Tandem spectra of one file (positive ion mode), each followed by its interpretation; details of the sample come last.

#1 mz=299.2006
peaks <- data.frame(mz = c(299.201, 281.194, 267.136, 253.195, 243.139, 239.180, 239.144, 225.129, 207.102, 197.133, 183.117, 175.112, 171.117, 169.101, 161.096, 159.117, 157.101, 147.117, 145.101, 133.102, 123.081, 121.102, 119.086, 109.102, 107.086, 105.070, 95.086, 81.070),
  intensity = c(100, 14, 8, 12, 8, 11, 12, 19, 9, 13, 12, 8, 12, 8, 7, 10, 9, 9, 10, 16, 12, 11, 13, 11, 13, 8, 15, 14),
  ann = c("C20H27O2+ (precursor)", NA, NA, "C19H25+", "C16H19O2+", "C18H23+", "C17H19O+", "C16H17O+", NA, "C15H17+", "C14H15+", "C12H15O+", "C13H15+", "C13H13+", "C11H13O+", "C12H15+", NA, "C11H15+", NA, NA, "C8H11O+", "C9H13+", "C9H11+", "C8H13+", "C8H11+", "C8H9+", "C7H11+", "C6H9+"))
Annotation?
The ion is C20H27O2+. (p = 1.00). Observed at 10.6 min.

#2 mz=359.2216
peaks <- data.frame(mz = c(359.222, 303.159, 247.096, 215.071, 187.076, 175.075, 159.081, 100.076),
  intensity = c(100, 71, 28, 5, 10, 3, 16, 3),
  ann = c("C22H31O4+ (precursor)", "C18H23O4+", "C14H15O4+", "C13H11O3+", "C12H11O2+", "C11H11O2+", "C11H11O+", NA))
What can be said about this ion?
The ion is C22H31O4+. (p = 1.00). Observed at 10.6 min.

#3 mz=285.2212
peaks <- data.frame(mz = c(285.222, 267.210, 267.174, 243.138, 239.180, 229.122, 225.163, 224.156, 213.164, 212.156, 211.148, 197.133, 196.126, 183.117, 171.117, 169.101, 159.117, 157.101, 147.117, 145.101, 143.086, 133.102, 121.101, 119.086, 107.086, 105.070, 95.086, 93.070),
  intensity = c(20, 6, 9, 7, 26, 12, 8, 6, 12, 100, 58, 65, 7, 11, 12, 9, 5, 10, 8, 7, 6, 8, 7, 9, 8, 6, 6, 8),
  ann = c("C20H29O+ (precursor)", NA, NA, NA, "C18H23+", NA, NA, NA, "C16H21+", "C16H20+•", "C16H19+", "C15H17+", NA, "C14H15+", "C13H15+", "C13H13+", "C12H15+", NA, "C11H15+", NA, "C11H11+", NA, "C9H13+", "C9H11+", "C8H11+", "C8H9+", "C7H11+", "C7H9+"))
Annotation?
The ion is C20H29O+. (p = 1.00). Observed at 10.7 min.

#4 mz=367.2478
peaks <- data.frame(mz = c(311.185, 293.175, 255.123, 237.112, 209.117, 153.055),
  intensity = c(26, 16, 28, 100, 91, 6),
  ann = c("C17H27O5+", "C17H25O4+", "C13H19O5+", "C13H17O4+", "C12H17O3+", "C8H9O3+"))
Identity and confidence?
Best ion formula, uncertain: C21H35O5+. (p = 0.87). Observed at 10.7 min.

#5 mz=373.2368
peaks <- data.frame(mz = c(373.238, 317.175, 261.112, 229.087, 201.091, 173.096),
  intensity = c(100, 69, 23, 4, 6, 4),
  ann = c("C23H33O4+ (precursor)", "C19H25O4+", "C15H17O4+", "C14H13O3+", "C13H13O2+", NA))
Identity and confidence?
Best ion formula, uncertain: C23H33O4+. (p = 0.58). Observed at 10.8 min.

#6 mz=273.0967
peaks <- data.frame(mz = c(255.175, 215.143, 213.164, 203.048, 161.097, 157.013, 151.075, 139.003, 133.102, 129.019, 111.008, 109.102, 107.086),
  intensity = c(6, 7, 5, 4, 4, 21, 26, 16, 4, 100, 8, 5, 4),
  ann = c(NA, NA, NA, NA, "C11H13O+", "C6H5O5+", "C9H11O2+", NA, NA, "C5H5O4+", "C5H3O3+", "C8H13+", "C8H11+"))
Annotation?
Best ion formula, uncertain: C12H17O7+. (p = 0.52). Observed at 10.8 min.
Candidates for C12H16O7 [M+H]+, with the chance of each: C=CCOC(=O)CC(O)(CC(=O)OCC=C)C(=O)O (14%); something else (86%)

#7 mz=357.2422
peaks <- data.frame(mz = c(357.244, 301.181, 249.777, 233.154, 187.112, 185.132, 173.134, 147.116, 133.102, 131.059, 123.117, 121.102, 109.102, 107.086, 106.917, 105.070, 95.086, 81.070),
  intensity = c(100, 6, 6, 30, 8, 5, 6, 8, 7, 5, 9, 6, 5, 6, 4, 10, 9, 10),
  ann = c("C23H33O3+ (precursor)", "C19H25O3+", NA, "C15H21O2+", "C13H15O+", "C14H17+", NA, "C11H15+", NA, NA, "C9H15+", "C9H13+", "C8H13+", "C8H11+", NA, "C8H9+", "C7H11+", "C6H9+"))
Identity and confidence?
The ion is C23H33O3+. (p = 0.98). Observed at 11.0 min.
Candidates for C23H34O4 [M+H-H2O]+, with the chance of each: Calcitroate, C=C1C(=CC=C2CCCC3(C)C2CCC3C(C)CC(=O)O)CC(O)CC1O (30%); something else (70%)

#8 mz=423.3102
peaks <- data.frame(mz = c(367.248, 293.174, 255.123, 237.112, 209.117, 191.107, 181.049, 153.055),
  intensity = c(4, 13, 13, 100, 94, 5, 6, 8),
  ann = c("C21H35O5+", NA, "C13H19O5+", "C13H17O4+", "C12H17O3+", "C12H15O2+", "C9H9O4+", "C8H9O3+"))
Which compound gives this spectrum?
C25H43O5+; most likely C25H42O5 as [M+H]+. No structure assigned. (p = 0.86). Observed at 11.2 min.

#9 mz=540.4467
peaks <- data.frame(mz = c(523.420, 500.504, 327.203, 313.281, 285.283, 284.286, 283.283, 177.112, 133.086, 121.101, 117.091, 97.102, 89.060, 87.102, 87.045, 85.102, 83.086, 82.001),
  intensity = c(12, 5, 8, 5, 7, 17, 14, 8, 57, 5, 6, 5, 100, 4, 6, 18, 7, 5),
  ann = c(NA, NA, "C14H31O8+", NA, NA, NA, NA, NA, NA, "C9H13+", "C6H13O2+", "C7H13+", NA, NA, "C4H7O2+", "C6H13+", "C6H11+", NA))
Annotation?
C28H62NO8+; most likely C28H58O8 as [M+NH4]+. No structure assigned. (p = 0.95). Observed at 11.3 min.
Candidates for C28H58O8 [M+NH4]+, with the chance of each: CCCCCCCCCCCCCCOCCOCCOCCOCCOCCOCCOCCO (52%); something else (48%)

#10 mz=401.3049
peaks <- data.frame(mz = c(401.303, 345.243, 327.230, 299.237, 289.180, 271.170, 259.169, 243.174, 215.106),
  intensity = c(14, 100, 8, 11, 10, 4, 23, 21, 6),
  ann = c("C26H41O3+ (precursor)", "C22H33O3+", NA, "C21H31O+", "C18H25O3+", "C18H23O2+", "C17H23O2+", "C17H23O+", NA))
Best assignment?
The ion is C26H41O3+. (p = 0.99). Observed at 11.3 min.

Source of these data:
Source given for the study: environmental samples
Instrument: Q Exactive
Preparation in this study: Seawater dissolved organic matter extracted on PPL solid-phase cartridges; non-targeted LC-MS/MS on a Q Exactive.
Extract: PPL solid-phase extraction
Material: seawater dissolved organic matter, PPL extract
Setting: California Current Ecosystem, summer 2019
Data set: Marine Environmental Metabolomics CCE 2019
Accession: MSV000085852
